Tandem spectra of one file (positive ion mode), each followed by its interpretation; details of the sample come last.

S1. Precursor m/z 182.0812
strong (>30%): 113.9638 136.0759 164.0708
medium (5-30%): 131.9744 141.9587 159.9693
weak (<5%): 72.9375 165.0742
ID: Ion C9H12NO3+, likely [M+H]+ of C9H11NO3; structure open. Retention time: 2.8 min.
Assigned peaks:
136.0759 C8H10NO+ loss of CH2O2
164.0708 C9H10NO2+ loss of H2O

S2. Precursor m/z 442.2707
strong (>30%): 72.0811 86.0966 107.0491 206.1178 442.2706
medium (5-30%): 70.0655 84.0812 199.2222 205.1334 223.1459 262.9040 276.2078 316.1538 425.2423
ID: Ion C25H36N3O4+, likely [M+H]+ of C25H35N3O4; structure open. Retention time: 2.8 min.
Assigned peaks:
70.0655 C4H8N+
72.0811 C4H10N+
84.0812 C5H10N+
86.0966 C5H12N+
107.0491 C7H7O+
205.1334 C12H17N2O+
206.1178 C12H16NO2+
276.2078 C16H26N3O+ loss of C9H10O3
316.1538 C18H22NO4+ loss of C7H14N2
425.2423 C25H33N2O4+ loss of NH3
442.2706 C25H36N3O4+ (precursor)
Structure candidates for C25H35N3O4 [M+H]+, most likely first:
NCCCCN(CCCNC(=O)CCc1ccc(O)cc1)C(=O)CCc1ccc(O)cc1 (in silico) (0.17)
O=C(CCc1ccc(O)cc1)NCCCCNCCCNC(=O)CCc1ccc(O)cc1 (in silico) (0.03)
not listed (0.80)

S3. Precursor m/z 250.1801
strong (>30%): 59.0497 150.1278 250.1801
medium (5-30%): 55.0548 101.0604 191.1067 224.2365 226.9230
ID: Composition C15H24NO2+; not identified further. Retention time: 2.8 min.
Assigned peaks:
55.0548 C4H7+ loss of C11H17NO2
59.0497 C3H7O+ loss of C12H17NO
101.0604 C5H9O2+ loss of C10H15N
150.1278 C10H16N+ loss of C5H8O2
191.1067 C12H15O2+ loss of C3H9N
250.1801 C15H24NO2+ (precursor)

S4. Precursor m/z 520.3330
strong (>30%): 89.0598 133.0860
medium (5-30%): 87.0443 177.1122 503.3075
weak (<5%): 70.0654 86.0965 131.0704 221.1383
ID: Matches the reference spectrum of undecaethylene glycol. Formula C22H46O12, ion [M+NH4]+, structure OCCOCCOCCOCCOCCOCCOCCOCCOCCOCCOCCO. Retention time: 2.9 min.
Assigned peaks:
87.0443 C4H7O2+
89.0598 C4H9O2+
131.0704 C6H11O3+
133.0860 C6H13O3+
177.1122 C8H17O4+
221.1383 C10H21O5+
503.3075 C22H47O12+ loss of NH3

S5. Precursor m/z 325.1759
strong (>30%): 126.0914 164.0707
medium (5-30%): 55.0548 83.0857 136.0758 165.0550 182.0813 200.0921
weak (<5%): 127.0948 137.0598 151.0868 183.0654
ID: Tentative composition C16H25N2O5+. Retention time: 2.9 min.
Assigned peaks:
55.0548 C4H7+
83.0857 C6H11+
126.0914 C7H12NO+ loss of C9H13NO4
136.0758 C8H10NO+ loss of C8H15NO4
164.0707 C9H10NO2+ loss of C7H15NO3
165.0550 C9H9O3+ loss of C7H16N2O2
182.0813 C9H12NO3+ loss of C7H13NO2
200.0921 C9H14NO4+ loss of C7H11NO

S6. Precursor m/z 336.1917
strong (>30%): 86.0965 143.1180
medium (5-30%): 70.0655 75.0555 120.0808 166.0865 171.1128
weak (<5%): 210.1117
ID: Ion C17H26N3O4+, likely [M+H]+ of C17H25N3O4; structure open. Retention time: 2.9 min.
Assigned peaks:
70.0655 C4H8N+
75.0555 C2H7N2O+
86.0965 C5H12N+
120.0808 C8H10N+
143.1180 C7H15N2O+ loss of C10H11NO3
166.0865 C9H12NO2+ loss of C8H14N2O2
171.1128 C8H15N2O2+ loss of C9H11NO2
Structure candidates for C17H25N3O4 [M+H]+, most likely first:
Gly-Leu-Phe, CC(C)CC(NC(=O)CN)C(=O)NC(Cc1ccccc1)C(=O)O (0.20)
Leu-Gly-Phe, CC(C)CC(N)C(=O)NCC(=O)NC(Cc1ccccc1)C(=O)O (0.05)
Val-Ala-Phe, CC(NC(=O)C(N)C(C)C)C(=O)NC(Cc1ccccc1)C(=O)O (0.04)
not listed (0.71)

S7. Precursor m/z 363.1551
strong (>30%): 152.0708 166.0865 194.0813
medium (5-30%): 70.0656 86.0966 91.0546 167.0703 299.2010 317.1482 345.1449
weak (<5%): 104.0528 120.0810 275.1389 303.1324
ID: Tentative composition C18H23N2O6+. Retention time: 2.9 min.
Assigned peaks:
70.0656 C4H8N+
86.0966 C5H12N+
91.0546 C7H7+
120.0810 C8H10N+
152.0708 C8H10NO2+
166.0865 C9H12NO2+ loss of C9H11NO4
167.0703 C9H11O3+ loss of C9H12N2O3
194.0813 C10H12NO3+ loss of C8H11NO3
275.1389 C15H19N2O3+ loss of C3H4O3
345.1449 C18H21N2O5+ loss of H2O

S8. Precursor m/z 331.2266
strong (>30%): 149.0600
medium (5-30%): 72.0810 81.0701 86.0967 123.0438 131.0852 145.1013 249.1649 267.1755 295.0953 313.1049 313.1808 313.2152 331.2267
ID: Precursor ion composition C21H31O3+; no structure assigned. Retention time: 2.9 min.
Assigned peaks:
81.0701 C6H9+
123.0438 C7H7O2+
131.0852 C10H11+
145.1013 C11H13+ loss of C10H18O3
149.0600 C9H9O2+ loss of C12H22O
249.1649 C19H21+ loss of C2H10O3
267.1755 C19H23O+ loss of C2H8O2
313.2152 C21H29O2+ loss of H2O
331.2267 C21H31O3+ (precursor)

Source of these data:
Organism: Rattus norvegicus
Mass spectrometer: maXis
Material: feces
Method: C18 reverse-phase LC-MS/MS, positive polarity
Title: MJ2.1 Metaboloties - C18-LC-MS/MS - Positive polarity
